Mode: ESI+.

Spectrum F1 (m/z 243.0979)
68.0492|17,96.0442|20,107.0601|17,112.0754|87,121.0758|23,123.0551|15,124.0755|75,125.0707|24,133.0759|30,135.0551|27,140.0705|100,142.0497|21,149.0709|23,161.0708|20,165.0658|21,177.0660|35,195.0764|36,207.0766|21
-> Ion C10H15N2O5+, likely [M+H]+ of C10H14N2O5; structure open. Estimated probability 0.84. Observed at 76 s.
Peak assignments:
- m/z 207.0766 C10H11N2O3+ loss of 2 H2O
- m/z 195.0764 C9H11N2O3+ loss of CH4O2
- m/z 177.0660 C9H9N2O2+ loss of CH6O3
- m/z 165.0658 C8H9N2O2+ loss of C2H6O3
- m/z 161.0708 C9H9N2O+ loss of CH6O4
- m/z 149.0709 C8H9N2O+ loss of C2H6O4
- m/z 142.0497 C6H8NO3+
- m/z 140.0705 C7H10NO2+
- m/z 135.0551 C7H7N2O+
- m/z 133.0759 C8H9N2+
- m/z 125.0707 C6H9N2O+
- m/z 124.0755 C7H10NO+
- m/z 123.0551 C6H7N2O+
- m/z 121.0758 C7H9N2+
- m/z 112.0754 C6H10NO+
- m/z 107.0601 C6H7N2+
- m/z 96.0442 C5H6NO+
- m/z 68.0492 C4H6N+

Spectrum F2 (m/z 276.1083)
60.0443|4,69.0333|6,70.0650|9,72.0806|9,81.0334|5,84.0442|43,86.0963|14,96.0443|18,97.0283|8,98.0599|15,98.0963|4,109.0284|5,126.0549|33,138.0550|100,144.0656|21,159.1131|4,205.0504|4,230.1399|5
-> The ion is C11H18NO7+. Estimated probability 1.00. Observed at 73 s.
Peak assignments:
- m/z 144.0656 C6H10NO3+
- m/z 138.0550 C7H8NO2+
- m/z 126.0549 C6H8NO2+
- m/z 109.0284 C6H5O2+
- m/z 98.0599 C5H8NO+
- m/z 97.0283 C5H5O2+
- m/z 96.0443 C5H6NO+
- m/z 86.0963 C5H12N+
- m/z 84.0442 C4H6NO+
- m/z 81.0334 C5H5O+
- m/z 72.0806 C4H10N+
- m/z 70.0650 C4H8N+
- m/z 69.0333 C4H5O+
- m/z 60.0443 C2H6NO+

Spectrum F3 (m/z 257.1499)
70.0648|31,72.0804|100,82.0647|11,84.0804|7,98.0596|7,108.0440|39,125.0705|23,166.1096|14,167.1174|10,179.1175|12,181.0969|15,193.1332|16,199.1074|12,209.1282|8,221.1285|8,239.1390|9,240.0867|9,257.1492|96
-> Tentative composition C12H21N2O4+. Estimated probability 0.63. Observed at 73 s.
Peak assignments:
- m/z 257.1492 C12H21N2O4+ precursor
- m/z 239.1390 C12H19N2O3+ loss of H2O
- m/z 221.1285 C12H17N2O2+ loss of 2 H2O
- m/z 209.1282 C11H17N2O2+ loss of CH4O2
- m/z 199.1074 C9H15N2O3+ loss of C3H6O
- m/z 193.1332 C11H17N2O+ loss of CH2O2 + H2O
- m/z 181.0969 C9H13N2O2+ loss of C3H8O2
- m/z 179.1175 C10H15N2O+ loss of C2H6O3
- m/z 167.1174 C9H15N2O+ loss of C3H6O3
- m/z 166.1096 C9H14N2O+•
- m/z 125.0705 C6H9N2O+
- m/z 108.0440 C6H6NO+
- m/z 98.0596 C5H8NO+
- m/z 84.0804 C5H10N+
- m/z 82.0647 C5H8N+
- m/z 72.0804 C4H10N+
- m/z 70.0648 C4H8N+

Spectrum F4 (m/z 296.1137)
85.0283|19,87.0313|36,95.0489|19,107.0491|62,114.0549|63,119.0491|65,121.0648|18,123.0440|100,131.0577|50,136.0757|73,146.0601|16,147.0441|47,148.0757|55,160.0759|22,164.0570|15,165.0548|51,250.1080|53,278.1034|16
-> The ion is C14H18NO6+. Class: Carboxylic acids and derivatives. Estimated probability 0.99. Observed at 72 s.
Peak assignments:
- m/z 278.1034 C14H16NO5+ loss of H2O
- m/z 250.1080 C13H16NO4+ loss of CH2O2
- m/z 165.0548 C9H9O3+
- m/z 160.0759 C10H10NO+
- m/z 148.0757 C9H10NO+
- m/z 147.0441 C9H7O2+
- m/z 146.0601 C9H8NO+
- m/z 136.0757 C8H10NO+
- m/z 123.0440 C7H7O2+
- m/z 121.0648 C8H9O+
- m/z 119.0491 C8H7O+
- m/z 114.0549 C5H8NO2+
- m/z 107.0491 C7H7O+
- m/z 95.0489 C6H7O+
- m/z 85.0283 C4H5O2+

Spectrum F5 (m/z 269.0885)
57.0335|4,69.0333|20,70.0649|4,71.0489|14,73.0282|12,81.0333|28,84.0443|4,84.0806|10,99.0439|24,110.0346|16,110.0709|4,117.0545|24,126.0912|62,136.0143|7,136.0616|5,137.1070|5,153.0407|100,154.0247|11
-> Ion C10H13N4O5+, likely [M+H]+ of C10H12N4O5; structure open. Estimated probability 0.91. Observed at 78 s.
Chance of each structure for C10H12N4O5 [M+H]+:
- O=c1[nH]c(=O)c2ncn(C3CC(O)C(CO)O3)c2[nH]1: 0.06
- xanthosine, O=c1nc(O)c2c(ncn2C2CC(O)C(CO)O2)[nH]1: 0.04
- none of these: 0.90
Peak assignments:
- m/z 154.0247 C5H4N3O3+
- m/z 153.0407 C5H5N4O2+
- m/z 137.1070 C8H13N2+
- m/z 126.0912 C7H12NO+
- m/z 117.0545 C5H9O3+
- m/z 110.0709 C5H8N3+
- m/z 110.0346 C4H4N3O+
- m/z 99.0439 C5H7O2+
- m/z 84.0806 C5H10N+
- m/z 84.0443 C4H6NO+
- m/z 81.0333 C5H5O+
- m/z 73.0282 C3H5O2+
- m/z 71.0489 C4H7O+
- m/z 70.0649 C4H8N+
- m/z 69.0333 C4H5O+

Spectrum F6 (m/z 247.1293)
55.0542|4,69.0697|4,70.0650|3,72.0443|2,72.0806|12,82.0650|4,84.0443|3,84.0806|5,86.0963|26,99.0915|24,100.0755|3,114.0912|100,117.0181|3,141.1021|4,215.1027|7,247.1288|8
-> Ion C10H19N2O5+, likely [M+H]+ of C10H18N2O5; structure open. Estimated probability 0.93. Observed at 68 s.
Peak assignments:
- m/z 247.1288 C10H19N2O5+ precursor
- m/z 215.1027 C9H15N2O4+ loss of CH4O
- m/z 141.1021 C7H13N2O+
- m/z 114.0912 C6H12NO+
- m/z 99.0915 C5H11N2+
- m/z 86.0963 C5H12N+
- m/z 84.0806 C5H10N+
- m/z 72.0806 C4H10N+

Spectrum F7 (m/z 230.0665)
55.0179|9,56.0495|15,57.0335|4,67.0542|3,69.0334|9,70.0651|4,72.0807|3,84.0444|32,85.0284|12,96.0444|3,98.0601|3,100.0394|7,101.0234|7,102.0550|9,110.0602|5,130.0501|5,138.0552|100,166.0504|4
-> The ion is C9H12NO6+. Estimated probability 1.00. Observed at 72 s.
Peak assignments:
- m/z 138.0552 C7H8NO2+ loss of C2H4O4
- m/z 130.0501 C5H8NO3+
- m/z 110.0602 C6H8NO+
- m/z 102.0550 C4H8NO2+
- m/z 101.0234 C4H5O3+
- m/z 100.0394 C4H6NO2+
- m/z 85.0284 C4H5O2+
- m/z 84.0444 C4H6NO+
- m/z 69.0334 C4H5O+
- m/z 56.0495 C3H6N+
- m/z 55.0179 C3H3O+

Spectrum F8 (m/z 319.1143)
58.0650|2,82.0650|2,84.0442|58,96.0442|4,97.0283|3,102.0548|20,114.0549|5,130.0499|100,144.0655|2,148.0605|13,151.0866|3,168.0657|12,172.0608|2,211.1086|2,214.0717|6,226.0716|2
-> Ion C12H19N2O8+, likely [M+H]+ of C12H18N2O8; structure open. Estimated probability 0.97. Observed at 72 s.
Chance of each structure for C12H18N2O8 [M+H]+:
- CC(=O)NC(CCC(=O)NC(CCC(=O)O)C(=O)O)C(=O)O (in silico): 0.19
- CC(=O)NC(CCC(=O)O)C(=O)NC(CCC(=O)O)C(=O)O: 0.04
- none of these: 0.77
Peak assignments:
- m/z 214.0717 C9H12NO5+
- m/z 168.0657 C8H10NO3+
- m/z 148.0605 C5H10NO4+
- m/z 130.0499 C5H8NO3+
- m/z 114.0549 C5H8NO2+
- m/z 102.0548 C4H8NO2+
- m/z 96.0442 C5H6NO+
- m/z 84.0442 C4H6NO+

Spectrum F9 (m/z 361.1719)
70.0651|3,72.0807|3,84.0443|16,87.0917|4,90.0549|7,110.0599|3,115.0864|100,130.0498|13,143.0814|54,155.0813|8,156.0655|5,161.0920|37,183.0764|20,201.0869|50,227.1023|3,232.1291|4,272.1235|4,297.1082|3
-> Ion C14H25N4O7+, likely [M+H]+ of C14H24N4O7; structure open. Estimated probability 0.98. Observed at 68 s.
Chance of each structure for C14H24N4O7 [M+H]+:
- CC(NC(=O)C(C)NC(=O)C(C)NC(=O)CCC(N)C(=O)O)C(=O)O (in silico): 0.15
- none of these: 0.85
Peak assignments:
- m/z 272.1235 C11H18N3O5+ loss of C3H7NO2
- m/z 232.1291 C9H18N3O4+
- m/z 201.0869 C8H13N2O4+
- m/z 183.0764 C8H11N2O3+
- m/z 161.0920 C6H13N2O3+
- m/z 156.0655 C7H10NO3+
- m/z 155.0813 C7H11N2O2+
- m/z 143.0814 C6H11N2O2+
- m/z 130.0498 C5H8NO3+
- m/z 115.0864 C5H11N2O+
- m/z 90.0549 C3H8NO2+
- m/z 84.0443 C4H6NO+

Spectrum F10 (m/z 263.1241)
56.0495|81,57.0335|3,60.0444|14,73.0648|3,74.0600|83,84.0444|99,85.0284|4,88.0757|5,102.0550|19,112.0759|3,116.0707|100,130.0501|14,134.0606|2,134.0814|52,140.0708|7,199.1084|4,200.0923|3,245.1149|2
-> Ion C10H19N2O6+, likely [M+H]+ of C10H18N2O6; structure open. Estimated probability 0.99. Observed at 67 s.
Peak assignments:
- m/z 199.1084 C9H15N2O3+ loss of CH2O2 + H2O
- m/z 140.0708 C7H10NO2+
- m/z 134.0814 C5H12NO3+
- m/z 130.0501 C5H8NO3+
- m/z 116.0707 C5H10NO2+
- m/z 102.0550 C4H8NO2+
- m/z 88.0757 C4H10NO+
- m/z 84.0444 C4H6NO+
- m/z 74.0600 C3H8NO+
- m/z 60.0444 C2H6NO+
- m/z 56.0495 C3H6N+

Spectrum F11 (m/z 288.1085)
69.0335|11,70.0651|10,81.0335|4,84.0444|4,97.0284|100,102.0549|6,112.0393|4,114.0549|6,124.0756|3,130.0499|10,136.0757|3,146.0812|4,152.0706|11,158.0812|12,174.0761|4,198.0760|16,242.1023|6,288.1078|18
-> The ion is C12H18NO7+. Estimated probability 0.99. Observed at 70 s.
Peak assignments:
- m/z 288.1078 C12H18NO7+ precursor
- m/z 242.1023 C11H16NO5+ loss of CH2O2
- m/z 198.0760 C9H12NO4+ loss of C3H6O3
- m/z 174.0761 C7H12NO4+
- m/z 158.0812 C7H12NO3+
- m/z 152.0706 C8H10NO2+
- m/z 130.0499 C5H8NO3+
- m/z 114.0549 C5H8NO2+
- m/z 102.0549 C4H8NO2+
- m/z 97.0284 C5H5O2+
- m/z 84.0444 C4H6NO+
- m/z 81.0335 C5H5O+
- m/z 70.0651 C4H8N+
- m/z 69.0335 C4H5O+

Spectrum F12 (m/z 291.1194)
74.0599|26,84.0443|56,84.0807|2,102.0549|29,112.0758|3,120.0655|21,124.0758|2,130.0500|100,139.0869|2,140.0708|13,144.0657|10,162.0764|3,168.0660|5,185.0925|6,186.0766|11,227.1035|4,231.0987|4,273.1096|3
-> Ion C11H19N2O7+, likely [M+H]+ of C11H18N2O7; structure open. Estimated probability 0.99. Observed at 73 s.
Chance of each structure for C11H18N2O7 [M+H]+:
- CC(=O)NC(CCC(=O)NC(C(=O)O)C(C)O)C(=O)O (in silico): 0.13
- none of these: 0.87
Peak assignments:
- m/z 227.1035 C10H15N2O4+ loss of CH2O2 + H2O
- m/z 186.0766 C8H12NO4+
- m/z 185.0925 C8H13N2O3+
- m/z 168.0660 C8H10NO3+
- m/z 144.0657 C6H10NO3+
- m/z 140.0708 C7H10NO2+
- m/z 130.0500 C5H8NO3+
- m/z 120.0655 C4H10NO3+
- m/z 102.0549 C4H8NO2+
- m/z 84.0443 C4H6NO+
- m/z 74.0599 C3H8NO+

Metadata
Source: Burkholderia
Mass spectrometer: Orbitrap ID-X
This injection: extract: methanol pellet extraction; method: Orbitrap ID-X LC-MS/MS; medium: M20
Study: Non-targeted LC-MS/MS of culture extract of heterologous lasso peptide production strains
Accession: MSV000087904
